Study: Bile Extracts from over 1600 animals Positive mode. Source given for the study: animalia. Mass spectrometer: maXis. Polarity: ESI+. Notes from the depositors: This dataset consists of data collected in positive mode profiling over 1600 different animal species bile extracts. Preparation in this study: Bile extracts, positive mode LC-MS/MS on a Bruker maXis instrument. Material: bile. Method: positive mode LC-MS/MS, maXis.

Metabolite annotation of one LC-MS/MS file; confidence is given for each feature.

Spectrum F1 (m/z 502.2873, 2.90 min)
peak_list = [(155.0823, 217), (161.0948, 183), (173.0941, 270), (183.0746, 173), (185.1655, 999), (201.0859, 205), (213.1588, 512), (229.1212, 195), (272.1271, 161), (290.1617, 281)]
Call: Ion C22H40N5O8+, likely [M+H]+ of C22H39N5O8; structure open.
Peaks:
- 155.0823 C7H11N2O2+
- 161.0948 C9H11N3+•
- 173.0941 C10H11N3+•
- 185.1655 C10H21N2O+
- 290.1617 C13H24NO6+

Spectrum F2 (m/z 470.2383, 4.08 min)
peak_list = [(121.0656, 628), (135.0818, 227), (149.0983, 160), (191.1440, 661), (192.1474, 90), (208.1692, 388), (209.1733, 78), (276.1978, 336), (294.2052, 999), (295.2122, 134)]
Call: Ion C23H36NO9+, likely [M+H]+ of C23H35NO9; structure open.
Peaks:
- 121.0656 C8H9O+
- 191.1440 C13H19O+
- 208.1692 C13H22NO+
- 276.1978 C17H26NO2+ loss of C6H10O7
- 294.2052 C17H28NO3+ loss of C6H8O6
- 295.2122 C14H31O6+ loss of C9H5NO3

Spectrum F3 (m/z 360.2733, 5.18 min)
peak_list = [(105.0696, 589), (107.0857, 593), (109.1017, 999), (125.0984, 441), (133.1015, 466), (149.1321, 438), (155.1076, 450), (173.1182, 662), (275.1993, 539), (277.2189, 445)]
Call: Ion C19H38NO5+, likely [M+NH4]+ of C19H34O5; structure open.
Peaks:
- 105.0696 C8H9+
- 107.0857 C8H11+
- 109.1017 C8H13+
- 133.1015 C10H13+
- 149.1321 C11H17+
- 155.1076 C9H15O2+
- 173.1182 C9H17O3+ loss of C10H21NO2
- 275.1993 C18H27O2+ loss of CH11NO3

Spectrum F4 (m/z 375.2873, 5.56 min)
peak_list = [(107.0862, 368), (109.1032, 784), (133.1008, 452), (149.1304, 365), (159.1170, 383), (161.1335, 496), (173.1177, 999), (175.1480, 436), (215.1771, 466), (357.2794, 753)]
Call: Ion formula C24H39O3+; adduct and structure open. Class: Steroids and steroid derivatives.
Peaks:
- 107.0862 C8H11+
- 133.1008 C10H13+
- 159.1170 C12H15+
- 161.1335 C12H17+
- 173.1177 C9H17O3+
- 175.1480 C13H19+
- 357.2794 C24H37O2+ loss of H2O

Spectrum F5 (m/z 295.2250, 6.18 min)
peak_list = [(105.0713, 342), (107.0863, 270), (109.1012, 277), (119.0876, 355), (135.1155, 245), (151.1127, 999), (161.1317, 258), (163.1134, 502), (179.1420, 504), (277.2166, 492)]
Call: Ion formula C18H31O3+; adduct and structure open.
Peaks:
- 107.0863 C8H11+ loss of C10H20O3
- 109.1012 C8H13+ loss of C10H18O3
- 151.1127 C10H15O+ loss of C8H16O2
- 161.1317 C12H17+ loss of C6H14O3
- 277.2166 C18H29O2+ loss of H2O

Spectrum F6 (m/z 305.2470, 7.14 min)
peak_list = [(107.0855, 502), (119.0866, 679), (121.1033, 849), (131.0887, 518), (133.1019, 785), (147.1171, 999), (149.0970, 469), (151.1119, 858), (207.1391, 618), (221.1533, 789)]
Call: Ion formula C20H33O2+; adduct and structure open.
Peaks:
- 107.0855 C8H11+ loss of C12H22O2
- 119.0866 C9H11+ loss of C11H22O2
- 133.1019 C10H13+ loss of C10H20O2
- 147.1171 C11H15+ loss of C9H18O2
- 149.0970 C10H13O+ loss of C10H20O
- 151.1119 C10H15O+ loss of C10H18O
- 207.1391 C13H19O2+ loss of C7H14
- 221.1533 C14H21O2+ loss of C6H12

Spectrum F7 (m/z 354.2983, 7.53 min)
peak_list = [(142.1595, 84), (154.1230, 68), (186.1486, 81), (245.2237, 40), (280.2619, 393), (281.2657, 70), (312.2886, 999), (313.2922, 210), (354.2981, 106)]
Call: Ion formula C21H40NO3+; adduct and structure open.
Peaks:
- 142.1595 C9H20N+
- 154.1230 C9H16NO+
- 186.1486 C10H20NO2+ loss of C11H20O
- 280.2619 C18H34NO+ loss of C3H6O2
- 312.2886 C19H38NO2+ loss of C2H2O
- 354.2981 C21H40NO3+ precursor

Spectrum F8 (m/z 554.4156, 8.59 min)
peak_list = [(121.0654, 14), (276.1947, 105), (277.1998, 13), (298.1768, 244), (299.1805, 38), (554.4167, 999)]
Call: Ion C33H57NNaO4+, likely [M+Na]+ of C33H57NO4; structure open.
Peaks:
- 121.0654 C8H9O+
- 298.1768 C17H25NNaO2+
- 554.4167 C33H57NNaO4+ precursor

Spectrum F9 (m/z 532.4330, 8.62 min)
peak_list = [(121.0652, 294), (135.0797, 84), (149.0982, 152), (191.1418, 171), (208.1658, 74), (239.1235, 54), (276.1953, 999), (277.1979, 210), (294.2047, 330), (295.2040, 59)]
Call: Ion C33H58NO4+, likely [M+H]+ of C33H57NO4; structure open. Another ion of the same compound would help confirm this.
Peaks:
- 121.0652 C8H9O+
- 135.0797 C9H11O+
- 276.1953 C17H26NO2+

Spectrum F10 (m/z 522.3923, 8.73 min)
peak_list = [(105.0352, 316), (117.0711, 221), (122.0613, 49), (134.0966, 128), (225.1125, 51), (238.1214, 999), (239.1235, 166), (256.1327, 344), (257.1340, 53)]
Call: Ion formula C34H52NO3+; adduct and structure open.
Peaks:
- 117.0711 C9H9+
- 134.0966 C9H12N+
- 238.1214 C16H16NO+
- 256.1327 C16H18NO2+

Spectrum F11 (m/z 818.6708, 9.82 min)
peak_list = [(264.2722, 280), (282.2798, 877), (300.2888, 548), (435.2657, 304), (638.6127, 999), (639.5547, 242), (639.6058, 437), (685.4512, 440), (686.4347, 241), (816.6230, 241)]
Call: Ion C46H92NO10+, likely [M+H]+ of C46H91NO10; structure open.
Peaks:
- 282.2798 C18H36NO+
- 300.2888 C18H38NO2+
- 638.6127 C40H80NO4+ loss of C6H12O6
- 639.5547 C39H75O6+ loss of C7H17NO4
- 639.6058 C44H79O2+ loss of C2H13NO8
